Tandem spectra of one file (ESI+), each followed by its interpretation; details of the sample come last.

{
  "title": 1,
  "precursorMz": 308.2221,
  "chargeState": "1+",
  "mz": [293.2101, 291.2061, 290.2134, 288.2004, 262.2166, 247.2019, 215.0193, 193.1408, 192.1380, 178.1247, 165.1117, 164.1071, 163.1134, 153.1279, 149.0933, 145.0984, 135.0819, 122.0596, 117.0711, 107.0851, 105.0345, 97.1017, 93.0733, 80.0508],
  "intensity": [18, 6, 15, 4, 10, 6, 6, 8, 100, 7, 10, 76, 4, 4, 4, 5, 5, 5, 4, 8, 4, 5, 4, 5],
  "annotation": ["", "", "", "", "C17H28NO+ (loss of CH2O2)", "", "", "", "C12H18NO+", "", "", "C10H14NO+", "", "C10H17O+", "", "", "", "C7H8NO+", "", "C8H11+", "", "C7H13+", "", ""]
}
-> Likely formula C18H29NO3 ([M+H]+, ion C18H30NO3+). Retention 380 s.
Ranked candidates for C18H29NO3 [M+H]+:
  CCCCCc1ccc(C(=O)CCCCCCCC(=O)O)[nH]1 (in silico), p=0.15
  other, p=0.85

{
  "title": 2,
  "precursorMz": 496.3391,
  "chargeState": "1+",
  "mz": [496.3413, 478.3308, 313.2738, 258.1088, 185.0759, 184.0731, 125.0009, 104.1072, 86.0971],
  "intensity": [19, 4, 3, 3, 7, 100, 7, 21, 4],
  "annotation": ["precursor", "C24H49NO6P+ (loss of H2O)", "", "", "", "C5H15NO4P+", "", "C5H14NO+", "C5H12N+"]
}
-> Lipid: LPC 16:0 (C24H50NO7P, [M+H]+). Retention 391 s.

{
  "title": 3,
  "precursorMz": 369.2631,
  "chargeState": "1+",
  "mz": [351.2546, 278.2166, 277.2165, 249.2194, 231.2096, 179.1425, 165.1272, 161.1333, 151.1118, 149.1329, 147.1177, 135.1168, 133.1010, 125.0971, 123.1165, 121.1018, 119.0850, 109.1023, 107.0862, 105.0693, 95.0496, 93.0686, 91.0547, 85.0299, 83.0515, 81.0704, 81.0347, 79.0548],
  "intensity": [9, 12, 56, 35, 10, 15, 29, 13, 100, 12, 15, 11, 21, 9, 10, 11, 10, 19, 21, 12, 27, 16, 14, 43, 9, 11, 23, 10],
  "annotation": ["", "", "C18H29O2+ (loss of C3H8O3)", "C17H29O+", "C17H27+", "C12H19O+", "C11H17O+", "", "C10H15O+", "C11H17+", "", "C10H15+", "C10H13+", "", "C9H15+", "C9H13+", "C9H11+", "", "C8H11+", "C8H9+", "C6H7O+", "", "C7H7+", "", "", "C6H9+", "", "C6H7+"]
}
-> The ion is C21H37O5+. Retention 384 s.

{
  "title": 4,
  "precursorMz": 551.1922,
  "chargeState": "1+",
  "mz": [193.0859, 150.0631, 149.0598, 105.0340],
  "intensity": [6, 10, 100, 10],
  "annotation": ["C11H13O3+", "", "C9H9O2+", "C7H5O+"]
}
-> The ion is C30H31O10+. Class: Benzene and substituted derivatives. Retention 402 s.

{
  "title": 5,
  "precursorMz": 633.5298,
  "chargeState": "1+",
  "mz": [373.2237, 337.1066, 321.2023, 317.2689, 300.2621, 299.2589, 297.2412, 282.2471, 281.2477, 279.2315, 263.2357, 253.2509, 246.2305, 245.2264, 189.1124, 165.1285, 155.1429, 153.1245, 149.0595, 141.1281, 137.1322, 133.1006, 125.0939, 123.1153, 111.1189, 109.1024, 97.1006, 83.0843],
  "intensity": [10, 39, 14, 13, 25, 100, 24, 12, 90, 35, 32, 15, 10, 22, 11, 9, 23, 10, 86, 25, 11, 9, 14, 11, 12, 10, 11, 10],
  "annotation": ["", "", "", "C18H37O4+", "", "C18H35O3+", "C18H33O3+", "", "C18H33O2+", "C18H31O2+", "C18H31O+", "C17H33O+", "", "C18H29+", "C9H17O4+", "", "C10H19O+", "", "C9H9O2+", "C9H17O+", "C10H17+", "C10H13+", "", "", "", "", "C7H13+", ""]
}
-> The ion is C36H73O8+. Class: Fatty Acyls. Retention 374 s.

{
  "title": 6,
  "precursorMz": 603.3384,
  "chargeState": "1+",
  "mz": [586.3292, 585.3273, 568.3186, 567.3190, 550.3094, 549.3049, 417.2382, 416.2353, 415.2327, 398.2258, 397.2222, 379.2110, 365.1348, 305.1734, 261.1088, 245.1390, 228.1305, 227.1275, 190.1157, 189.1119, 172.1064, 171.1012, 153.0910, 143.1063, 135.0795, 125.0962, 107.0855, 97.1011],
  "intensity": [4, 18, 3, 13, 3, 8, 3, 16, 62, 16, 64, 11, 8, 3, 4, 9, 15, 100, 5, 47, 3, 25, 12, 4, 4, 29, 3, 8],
  "annotation": ["", "C30H49O11+ (loss of H2O)", "", "", "", "C30H45O9+ (loss of 3 H2O)", "", "", "C21H35O8+", "", "C21H33O7+", "C21H31O6+", "", "", "", "C12H21O5+", "", "C12H19O4+", "", "C9H17O4+", "", "C9H15O3+", "C9H13O2+", "", "C9H11O+", "C8H13O+", "", "C7H13+"]
}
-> Tentative composition C30H51O12+. Retention 350 s.

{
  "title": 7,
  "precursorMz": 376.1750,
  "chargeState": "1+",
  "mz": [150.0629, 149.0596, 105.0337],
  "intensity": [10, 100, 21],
  "annotation": ["", "C9H9O2+ (*CCOC(=O)c1ccccc1)", "C7H5O+ benzoyl"]
}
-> Best structure, with high confidence: Triethylene glycol dibenzoate, O=C(OCCOCCOCCOC(=O)c1ccccc1)c1ccccc1 (C20H22O6, [M+NH4]+). Class: Benzene and substituted derivatives. Retention 364 s.
Ranked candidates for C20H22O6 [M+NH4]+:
  Triethylene glycol dibenzoate, O=C(OCCOCCOCCOC(=O)c1ccccc1)c1ccccc1, p=0.97
  other, p=0.03

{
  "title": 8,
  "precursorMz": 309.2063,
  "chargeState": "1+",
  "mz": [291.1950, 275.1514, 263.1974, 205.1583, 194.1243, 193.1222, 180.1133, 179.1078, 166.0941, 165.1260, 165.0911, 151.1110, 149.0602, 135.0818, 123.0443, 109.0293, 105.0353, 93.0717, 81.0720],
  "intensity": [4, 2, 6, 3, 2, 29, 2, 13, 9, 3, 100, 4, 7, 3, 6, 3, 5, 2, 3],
  "annotation": ["C18H27O3+ (loss of H2O)", "", "", "", "", "C12H17O2+", "", "", "", "", "C10H13O2+", "", "C9H9O2+", "", "C7H7O2+", "", "", "", ""]
}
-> Likely formula C18H28O4 ([M+H]+, ion C18H29O4+). Retention 387 s.

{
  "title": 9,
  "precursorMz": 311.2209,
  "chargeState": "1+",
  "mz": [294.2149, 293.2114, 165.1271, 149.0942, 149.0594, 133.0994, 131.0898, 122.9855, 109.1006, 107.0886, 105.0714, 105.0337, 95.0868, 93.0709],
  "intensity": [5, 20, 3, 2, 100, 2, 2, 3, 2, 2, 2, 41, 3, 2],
  "annotation": ["", "C18H29O3+ (loss of H2O)", "", "", "C9H9O2+", "", "", "", "", "", "", "C7H5O+", "", ""]
}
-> The ion is C18H31O4+. Retention 376 s.

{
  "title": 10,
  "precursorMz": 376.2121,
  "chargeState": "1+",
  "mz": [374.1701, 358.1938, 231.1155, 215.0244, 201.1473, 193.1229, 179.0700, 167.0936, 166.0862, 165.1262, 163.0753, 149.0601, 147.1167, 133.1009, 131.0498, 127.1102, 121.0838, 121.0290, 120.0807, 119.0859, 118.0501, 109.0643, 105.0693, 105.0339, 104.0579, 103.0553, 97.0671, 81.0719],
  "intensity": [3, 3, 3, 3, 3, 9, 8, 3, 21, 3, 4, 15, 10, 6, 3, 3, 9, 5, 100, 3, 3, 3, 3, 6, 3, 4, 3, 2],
  "annotation": ["", "", "", "", "", "C12H17O2+", "C10H11O3+", "", "C9H12NO2+", "", "C10H11O2+", "C9H9O2+", "C11H15+", "C10H13+", "", "", "", "C7H5O2+", "C8H10N+", "", "", "", "", "C7H5O+", "", "", "", ""]
}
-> Likely formula C21H29NO5 ([M+H]+, ion C21H30NO5+). Class: Carboxylic acids and derivatives. Retention 351 s.

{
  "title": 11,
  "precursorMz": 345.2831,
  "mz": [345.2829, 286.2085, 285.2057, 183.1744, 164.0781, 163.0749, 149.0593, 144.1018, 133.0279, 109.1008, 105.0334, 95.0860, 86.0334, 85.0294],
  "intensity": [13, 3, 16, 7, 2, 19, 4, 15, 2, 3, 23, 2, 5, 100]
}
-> Unassigned. Retention 341 s.

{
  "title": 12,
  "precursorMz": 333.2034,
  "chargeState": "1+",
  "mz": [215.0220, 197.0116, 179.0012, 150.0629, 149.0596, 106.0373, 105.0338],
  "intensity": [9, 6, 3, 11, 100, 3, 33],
  "annotation": ["", "", "", "", "C9H9O2+", "", "C7H5O+"]
}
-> The ion is C18H30NaO4+. This ion alone may not settle the call. Retention 360 s.

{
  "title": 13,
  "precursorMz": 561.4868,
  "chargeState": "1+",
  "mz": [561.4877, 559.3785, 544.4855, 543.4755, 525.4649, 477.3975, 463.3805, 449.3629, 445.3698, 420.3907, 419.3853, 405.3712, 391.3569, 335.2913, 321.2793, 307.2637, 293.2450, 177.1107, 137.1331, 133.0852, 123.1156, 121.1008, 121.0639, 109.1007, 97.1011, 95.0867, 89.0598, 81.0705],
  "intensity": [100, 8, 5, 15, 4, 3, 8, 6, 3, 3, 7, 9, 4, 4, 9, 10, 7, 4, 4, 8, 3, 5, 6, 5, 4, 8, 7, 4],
  "annotation": ["precursor", "", "C36H64O3+•", "C36H63O3+ (loss of H2O)", "C36H61O2+ (loss of 2 H2O)", "", "", "C28H49O4+", "", "", "C28H51O2+", "C27H49O2+", "C26H47O2+", "", "C21H37O2+", "C20H35O2+", "", "", "C10H17+", "", "C9H15+", "C9H13+", "C8H9O+", "C8H13+", "C7H13+", "", "", "C6H9+"]
}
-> The ion is C36H65O4+. Class: Fatty Acyls. Retention 411 s.

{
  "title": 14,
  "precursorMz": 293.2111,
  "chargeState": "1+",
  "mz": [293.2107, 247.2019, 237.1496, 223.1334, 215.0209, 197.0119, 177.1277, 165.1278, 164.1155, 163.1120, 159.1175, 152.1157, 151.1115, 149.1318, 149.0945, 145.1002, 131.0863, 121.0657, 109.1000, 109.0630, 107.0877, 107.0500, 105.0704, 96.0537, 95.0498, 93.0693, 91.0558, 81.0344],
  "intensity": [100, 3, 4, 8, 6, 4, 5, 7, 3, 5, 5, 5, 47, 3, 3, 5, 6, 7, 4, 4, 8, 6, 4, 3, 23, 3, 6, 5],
  "annotation": ["precursor", "", "", "C13H19O3+ (loss of C5H10)", "", "", "C12H17O+", "C11H17O+", "", "C11H15O+", "C12H15+", "", "C10H15O+", "C11H17+", "", "C11H13+", "", "", "C8H13+", "", "", "", "C8H9+", "", "C6H7O+", "C7H9+", "", ""]
}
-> The ion is C18H29O3+. Retention 375 s.

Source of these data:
Source: Homo sapiens
MS platform: maXis
Preparation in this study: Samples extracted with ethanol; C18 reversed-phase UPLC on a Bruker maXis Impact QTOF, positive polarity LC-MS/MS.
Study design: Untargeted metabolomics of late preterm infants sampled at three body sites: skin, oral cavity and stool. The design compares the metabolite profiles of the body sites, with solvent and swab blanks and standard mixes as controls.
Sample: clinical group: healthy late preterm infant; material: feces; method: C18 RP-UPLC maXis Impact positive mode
